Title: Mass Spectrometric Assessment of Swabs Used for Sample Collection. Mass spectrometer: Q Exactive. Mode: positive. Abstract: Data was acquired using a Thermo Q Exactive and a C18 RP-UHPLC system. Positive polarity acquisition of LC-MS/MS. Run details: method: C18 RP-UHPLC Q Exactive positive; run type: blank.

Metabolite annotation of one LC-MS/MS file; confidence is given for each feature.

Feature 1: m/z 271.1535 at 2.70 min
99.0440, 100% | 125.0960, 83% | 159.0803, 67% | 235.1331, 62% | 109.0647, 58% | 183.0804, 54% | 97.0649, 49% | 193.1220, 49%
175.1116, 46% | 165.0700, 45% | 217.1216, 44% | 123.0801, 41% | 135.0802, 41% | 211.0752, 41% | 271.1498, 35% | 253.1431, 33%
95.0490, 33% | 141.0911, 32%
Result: The ion is C14H23O5+.
Annotated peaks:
- m/z 95.0490 C6H7O+ loss of C8H16O4
- m/z 97.0649 C6H9O+ loss of C8H14O4
- m/z 99.0440 C5H7O2+ loss of C9H16O3
- m/z 109.0647 C7H9O+ loss of C7H14O4
- m/z 123.0801 C8H11O+ loss of C6H12O4
- m/z 125.0960 C8H13O+ loss of C6H10O4
- m/z 135.0802 C9H11O+ loss of C5H12O4
- m/z 141.0911 C8H13O2+ loss of C6H10O3
- m/z 159.0803 C11H11O+ loss of C3H12O4
- m/z 175.1116 C12H15O+ loss of C2H8O4
- m/z 183.0804 C13H11O+ loss of CH12O4
- m/z 193.1220 C12H17O2+ loss of C2H6O3
- m/z 217.1216 C14H17O2+ loss of 3 H2O
- m/z 235.1331 C14H19O3+ loss of 2 H2O
- m/z 253.1431 C14H21O4+ loss of H2O

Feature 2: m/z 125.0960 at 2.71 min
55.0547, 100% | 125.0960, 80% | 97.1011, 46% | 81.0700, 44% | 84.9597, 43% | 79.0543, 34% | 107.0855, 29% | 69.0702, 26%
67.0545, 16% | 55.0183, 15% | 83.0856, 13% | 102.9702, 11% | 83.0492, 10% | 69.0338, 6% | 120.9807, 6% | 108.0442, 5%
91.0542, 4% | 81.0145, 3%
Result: The ion is C8H13O+. Co-elutes with 1, which gives this ion as a fragment: possibly formed in the source.
Annotated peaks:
- m/z 55.0183 C3H3O+ loss of C5H10
- m/z 55.0547 C4H7+ loss of C4H6O
- m/z 67.0545 C5H7+ loss of C3H6O
- m/z 69.0338 C4H5O+ loss of C4H8
- m/z 69.0702 C5H9+ loss of C3H4O
- m/z 79.0543 C6H7+ loss of C2H6O
- m/z 81.0700 C6H9+ loss of C2H4O
- m/z 83.0492 C5H7O+ loss of C3H6
- m/z 83.0856 C6H11+ loss of C2H2O
- m/z 97.1011 C7H13+ loss of CO
- m/z 107.0855 C8H11+ loss of H2O
- m/z 125.0960 C8H13O+ (precursor)

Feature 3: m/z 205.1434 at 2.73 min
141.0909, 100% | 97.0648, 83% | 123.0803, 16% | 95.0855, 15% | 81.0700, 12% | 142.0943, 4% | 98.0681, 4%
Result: Likely formula C10H20O4 ([M+H]+, ion C10H21O4+).
Annotated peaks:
- m/z 81.0700 C6H9+ loss of C4H12O4
- m/z 95.0855 C7H11+ loss of C3H10O4
- m/z 97.0648 C6H9O+ loss of C4H12O3
- m/z 123.0803 C8H11O+ loss of C2H10O3
- m/z 141.0909 C8H13O2+ loss of C2H8O2

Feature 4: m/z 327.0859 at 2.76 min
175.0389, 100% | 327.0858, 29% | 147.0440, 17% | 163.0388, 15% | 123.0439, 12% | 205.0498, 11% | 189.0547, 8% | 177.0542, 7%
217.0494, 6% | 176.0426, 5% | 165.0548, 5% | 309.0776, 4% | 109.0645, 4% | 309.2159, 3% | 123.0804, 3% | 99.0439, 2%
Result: The ion is C18H15O6+. Class: Flavonoids.
Annotated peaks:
- m/z 123.0439 C7H7O2+
- m/z 147.0440 C9H7O2+ loss of C9H8O4
- m/z 163.0388 C9H7O3+ loss of C9H8O3
- m/z 165.0548 C9H9O3+ loss of C9H6O3
- m/z 175.0389 C10H7O3+ loss of C8H8O3
- m/z 177.0542 C10H9O3+ loss of C8H6O3
- m/z 189.0547 C11H9O3+ loss of C7H6O3
- m/z 205.0498 C11H9O4+ loss of C7H6O2
- m/z 217.0494 C12H9O4+ loss of C6H6O2
- m/z 327.0858 C18H15O6+ (precursor)

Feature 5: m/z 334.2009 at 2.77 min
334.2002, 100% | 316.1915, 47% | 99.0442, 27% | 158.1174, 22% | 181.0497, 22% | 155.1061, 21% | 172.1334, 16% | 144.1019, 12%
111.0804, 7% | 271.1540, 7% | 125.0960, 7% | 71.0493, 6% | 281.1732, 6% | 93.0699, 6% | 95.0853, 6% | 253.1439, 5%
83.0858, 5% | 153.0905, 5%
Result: The ion is C19H28NO4+.
Annotated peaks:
- m/z 71.0493 C4H7O+
- m/z 83.0858 C6H11+
- m/z 93.0699 C7H9+
- m/z 95.0853 C7H11+
- m/z 99.0442 C5H7O2+
- m/z 111.0804 C7H11O+
- m/z 125.0960 C8H13O+
- m/z 144.1019 C7H14NO2+ loss of C12H14O2
- m/z 153.0905 C9H13O2+ loss of C10H15NO2
- m/z 155.1061 C9H15O2+ loss of C10H13NO2
- m/z 158.1174 C8H16NO2+ loss of C11H12O2
- m/z 172.1334 C9H18NO2+ loss of C10H10O2
- m/z 181.0497 C9H9O4+ loss of C10H19N
- m/z 253.1439 C14H21O4+ loss of C5H7N
- m/z 281.1732 C16H25O4+ loss of C3H3N
- m/z 316.1915 C19H26NO3+ loss of H2O
- m/z 334.2002 C19H28NO4+ (precursor)

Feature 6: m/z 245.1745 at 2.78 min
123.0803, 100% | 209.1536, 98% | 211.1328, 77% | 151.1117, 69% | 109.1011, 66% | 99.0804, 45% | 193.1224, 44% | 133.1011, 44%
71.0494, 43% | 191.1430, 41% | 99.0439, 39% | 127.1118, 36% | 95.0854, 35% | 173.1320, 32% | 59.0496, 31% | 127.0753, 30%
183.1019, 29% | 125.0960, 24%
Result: Likely formula C13H24O4 ([M+H]+, ion C13H25O4+).
Annotated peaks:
- m/z 59.0496 C3H7O+ loss of C10H18O3
- m/z 71.0494 C4H7O+ loss of C9H18O3
- m/z 95.0854 C7H11+ loss of C6H14O4
- m/z 99.0439 C5H7O2+ loss of C8H18O2
- m/z 99.0804 C6H11O+ loss of C7H14O3
- m/z 109.1011 C8H13+ loss of C5H12O4
- m/z 123.0803 C8H11O+ loss of C5H14O3
- m/z 125.0960 C8H13O+ loss of C5H12O3
- m/z 127.0753 C7H11O2+ loss of C6H14O2
- m/z 127.1118 C8H15O+ loss of C5H10O3
- m/z 133.1011 C10H13+ loss of C3H12O4
- m/z 151.1117 C10H15O+ loss of C3H10O3
- m/z 173.1320 C13H17+ loss of H8O4
- m/z 183.1019 C10H15O3+ loss of C3H10O
- m/z 191.1430 C13H19O+ loss of 3 H2O
- m/z 193.1224 C12H17O2+ loss of CH8O2
- m/z 209.1536 C13H21O2+ loss of 2 H2O
- m/z 211.1328 C12H19O3+ loss of CH6O

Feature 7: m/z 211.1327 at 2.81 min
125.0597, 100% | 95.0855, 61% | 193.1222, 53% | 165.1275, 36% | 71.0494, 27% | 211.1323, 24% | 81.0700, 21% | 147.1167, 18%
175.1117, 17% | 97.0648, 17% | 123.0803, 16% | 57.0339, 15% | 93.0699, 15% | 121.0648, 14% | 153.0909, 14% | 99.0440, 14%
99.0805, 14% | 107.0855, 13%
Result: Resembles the [M+H-H2O]+ spectrum of 2-(6-hydroxy-6-methyloctyl)-2H-furan-5-one (CCC(C)(O)CCCCCC1C=CC(=O)O1, m/z 209.1536); the precursor differs by +O -CH2. 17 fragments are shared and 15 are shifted. Ion formula C12H19O3+. The link is tentative. Co-elutes with 6, which gives this ion as a fragment: possibly formed in the source.
Annotated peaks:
- m/z 57.0339 C3H5O+ loss of C9H14O2
- m/z 71.0494 C4H7O+ loss of C8H12O2
- m/z 81.0700 C6H9+ loss of C6H10O3
- m/z 93.0699 C7H9+ loss of C5H10O3
- m/z 95.0855 C7H11+ loss of C5H8O3
- m/z 97.0648 C6H9O+ loss of C6H10O2
- m/z 99.0440 C5H7O2+ loss of C7H12O
- m/z 99.0805 C6H11O+ loss of C6H8O2
- m/z 107.0855 C8H11+ loss of C4H8O3
- m/z 121.0648 C8H9O+ loss of C4H10O2
- m/z 123.0803 C8H11O+ loss of C4H8O2
- m/z 125.0597 C7H9O2+ loss of C5H10O
- m/z 147.1167 C11H15+ loss of CH2O2 + H2O
- m/z 153.0909 C9H13O2+ loss of C3H6O
- m/z 165.1275 C11H17O+ loss of CH2O2
- m/z 175.1117 C12H15O+ loss of 2 H2O
- m/z 193.1222 C12H17O2+ loss of H2O
- m/z 211.1323 C12H19O3+ (precursor)

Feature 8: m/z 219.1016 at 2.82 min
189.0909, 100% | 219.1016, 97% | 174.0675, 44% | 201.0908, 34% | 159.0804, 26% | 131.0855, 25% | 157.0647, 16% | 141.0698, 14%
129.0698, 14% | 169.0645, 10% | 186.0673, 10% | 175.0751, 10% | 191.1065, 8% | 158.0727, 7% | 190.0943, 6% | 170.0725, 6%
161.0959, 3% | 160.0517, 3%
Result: The ion is C13H15O3+.
Annotated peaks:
- m/z 129.0698 C10H9+ loss of C3H6O3
- m/z 131.0855 C10H11+ loss of C3H4O3
- m/z 141.0698 C11H9+ loss of C2H6O3
- m/z 157.0647 C11H9O+ loss of C2H6O2
- m/z 159.0804 C11H11O+ loss of C2H4O2
- m/z 169.0645 C12H9O+ loss of CH6O2
- m/z 174.0675 C11H10O2+•
- m/z 175.0751 C11H11O2+ loss of C2H4O
- m/z 186.0673 C12H10O2+•
- m/z 189.0909 C12H13O2+ loss of CH2O
- m/z 191.1065 C12H15O2+ loss of CO
- m/z 201.0908 C13H13O2+ loss of H2O
- m/z 219.1016 C13H15O3+ (precursor)
